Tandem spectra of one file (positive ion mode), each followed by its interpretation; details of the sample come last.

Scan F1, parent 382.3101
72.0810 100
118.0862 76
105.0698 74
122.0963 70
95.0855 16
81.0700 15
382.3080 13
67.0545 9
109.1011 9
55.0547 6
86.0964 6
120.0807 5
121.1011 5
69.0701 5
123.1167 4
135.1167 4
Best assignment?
Fragments: 122.0963 C8H12N+, 105.0698 C8H9+, 95.0855 C7H11+, 81.0700 C6H9+, 72.0810 C4H10N+, 67.0545 C5H7+. Ion formula C26H40NO+; adduct and structure open. RT 8.1 min.

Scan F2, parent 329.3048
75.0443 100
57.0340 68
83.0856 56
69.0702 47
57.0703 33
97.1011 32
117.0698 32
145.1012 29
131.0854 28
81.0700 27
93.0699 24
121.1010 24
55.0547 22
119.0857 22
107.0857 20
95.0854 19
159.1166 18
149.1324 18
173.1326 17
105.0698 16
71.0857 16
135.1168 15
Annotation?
Peaks explained: 83.0856 C6H11+, 75.0443 C3H7O2+, 57.0340 C3H5O+. Ion formula probably C20H41O3+. RT 8.2 min.
Chance of each structure for C20H40O3 [M+H]+: Glycol stearate, CCCCCCCCCCCCCCCCCC(=O)OCCO, p=0.27; ethyl 12-hydroxyoctadecanoate, CCCCCCC(O)CCCCCCCCCCC(=O)OCC, p=0.05; 6-hydroxyicosanoic acid, CCCCCCCCCCCCCCC(O)CCCCC(=O)O, p=0.05; other, p=0.63

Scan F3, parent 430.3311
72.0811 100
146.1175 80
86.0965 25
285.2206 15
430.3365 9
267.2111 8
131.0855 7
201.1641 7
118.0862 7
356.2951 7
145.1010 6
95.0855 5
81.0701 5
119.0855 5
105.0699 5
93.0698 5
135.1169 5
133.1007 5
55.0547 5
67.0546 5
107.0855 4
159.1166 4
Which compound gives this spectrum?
Fragment formulas: 285.2206 C20H29O+, 267.2111 C20H27+, 146.1175 C7H16NO2+, 131.0855 C10H11+, 86.0965 C5H12N+, 72.0811 C4H10N+. Ion formula C27H44NO3+; adduct and structure open. RT 8.2 min.

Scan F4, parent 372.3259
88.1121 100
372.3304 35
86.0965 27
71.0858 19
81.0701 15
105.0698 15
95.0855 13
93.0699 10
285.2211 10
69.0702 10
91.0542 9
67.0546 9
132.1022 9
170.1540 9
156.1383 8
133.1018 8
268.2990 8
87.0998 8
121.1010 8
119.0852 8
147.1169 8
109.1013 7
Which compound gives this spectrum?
Assigned ions: 88.1121 C5H14N+, 86.0965 C5H12N+, 71.0858 C5H11+. Ion formula C25H42NO+; adduct and structure open. RT 8.2 min.
Chance of each structure: amylamine-C20:5, CCC=CCC=CCC=CCC=CCC=CCCCC(=O)NCCCCC as [M+H]+, p=0.07; CCCCCNC(=O)CCCC=CCC=CCC=CC=CC(O)CCCCC as [M+H-H2O]+ (in silico), p=0.06; other, p=0.87

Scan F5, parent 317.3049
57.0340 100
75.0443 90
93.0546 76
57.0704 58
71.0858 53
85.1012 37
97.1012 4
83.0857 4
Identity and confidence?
Main product ions: 93.0546 C3H9O3+, 75.0443 C3H7O2+, 57.0340 C3H5O+. Level 3: C19H40O3 | [M+H]+ | MG O-16:0 or isomer. RT 8.2 min.

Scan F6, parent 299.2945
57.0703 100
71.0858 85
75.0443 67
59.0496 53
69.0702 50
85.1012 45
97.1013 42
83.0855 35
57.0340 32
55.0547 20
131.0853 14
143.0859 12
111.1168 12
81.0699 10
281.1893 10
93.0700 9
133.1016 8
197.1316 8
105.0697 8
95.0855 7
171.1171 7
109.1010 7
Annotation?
Fragment formulas: 85.1012 C6H13+, 75.0443 C3H7O2+, 71.0858 C5H11+, 69.0702 C5H9+, 59.0496 C3H7O+, 57.0703 C4H9+. C19H39O2+; most likely C19H38O2 as [M+H]+. No structure assigned. RT 8.2 min.

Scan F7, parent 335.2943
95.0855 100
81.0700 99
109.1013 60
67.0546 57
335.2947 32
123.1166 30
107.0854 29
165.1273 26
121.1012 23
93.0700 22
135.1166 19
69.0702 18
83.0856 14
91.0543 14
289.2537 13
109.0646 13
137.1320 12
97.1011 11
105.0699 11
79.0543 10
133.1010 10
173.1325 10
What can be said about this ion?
Assigned ions: 95.0855 C7H11+, 81.0700 C6H9+. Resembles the [M+H]+ spectrum of FA 18:3 ethyl ester (m/z 307.2632); the precursor differs by +C2H4. 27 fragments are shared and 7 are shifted. Likely C22H38O2, observed as [M+H]+. Likely change: C2H4 more (chain two carbons longer, or two methyls). Treat the relationship as a lead only. RT 8.2 min.

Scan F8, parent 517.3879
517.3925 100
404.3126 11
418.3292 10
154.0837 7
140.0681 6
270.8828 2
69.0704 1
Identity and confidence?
Unknown. RT 8.3 min.

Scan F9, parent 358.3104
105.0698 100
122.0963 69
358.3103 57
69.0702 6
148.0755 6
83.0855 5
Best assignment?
Peaks explained: 148.0755 C9H10NO+, 122.0963 C8H12N+, 105.0698 C8H9+, 83.0855 C6H11+, 69.0702 C5H9+. C24H40NO+; most likely C24H39NO as [M+H]+. No structure assigned. RT 8.3 min.

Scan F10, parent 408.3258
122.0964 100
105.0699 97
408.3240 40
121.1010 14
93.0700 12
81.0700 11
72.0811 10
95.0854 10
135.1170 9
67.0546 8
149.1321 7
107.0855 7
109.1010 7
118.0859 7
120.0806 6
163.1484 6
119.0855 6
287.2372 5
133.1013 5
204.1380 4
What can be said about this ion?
Fragments: 122.0964 C8H12N+, 121.1010 C9H13+, 105.0699 C8H9+, 93.0700 C7H9+, 81.0700 C6H9+, 72.0811 C4H10N+. C28H42NO+; most likely C28H41NO as [M+H]+. No structure assigned. RT 8.3 min.

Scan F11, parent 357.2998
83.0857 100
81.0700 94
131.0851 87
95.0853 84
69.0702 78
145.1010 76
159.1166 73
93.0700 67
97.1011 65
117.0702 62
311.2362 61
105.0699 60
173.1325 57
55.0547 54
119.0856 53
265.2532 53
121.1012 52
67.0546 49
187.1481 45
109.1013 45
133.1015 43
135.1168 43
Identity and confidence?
Main product ions: 131.0851 C10H11+, 83.0857 C6H11+, 81.0700 C6H9+. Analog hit: MG 18:3 | [M+H]+ | delta +4.0313 | +H4. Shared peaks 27, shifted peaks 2. Ion C21H41O4+, neutral C21H40O4. The scaffold is a hypothesis. RT 8.4 min.

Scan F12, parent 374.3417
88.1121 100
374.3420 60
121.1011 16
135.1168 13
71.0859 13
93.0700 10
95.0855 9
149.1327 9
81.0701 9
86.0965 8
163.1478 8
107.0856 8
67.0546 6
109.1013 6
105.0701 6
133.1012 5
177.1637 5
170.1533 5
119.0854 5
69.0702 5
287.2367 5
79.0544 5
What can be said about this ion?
Main product ions: 135.1168 C10H15+, 121.1011 C9H13+, 95.0855 C7H11+, 93.0700 C7H9+, 88.1121 C5H14N+, 71.0859 C5H11+. C25H44NO+; most likely C25H43NO as [M+H]+. No structure assigned. RT 8.4 min.
Chance of each structure for C25H43NO [M+H]+: CCCCC=CCC=CCC=CCC=CCCCCC(=O)NCCCCC (in silico), p=0.17; other, p=0.83

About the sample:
Source given for the study: environmental samples
Instrument: Q Exactive
Method: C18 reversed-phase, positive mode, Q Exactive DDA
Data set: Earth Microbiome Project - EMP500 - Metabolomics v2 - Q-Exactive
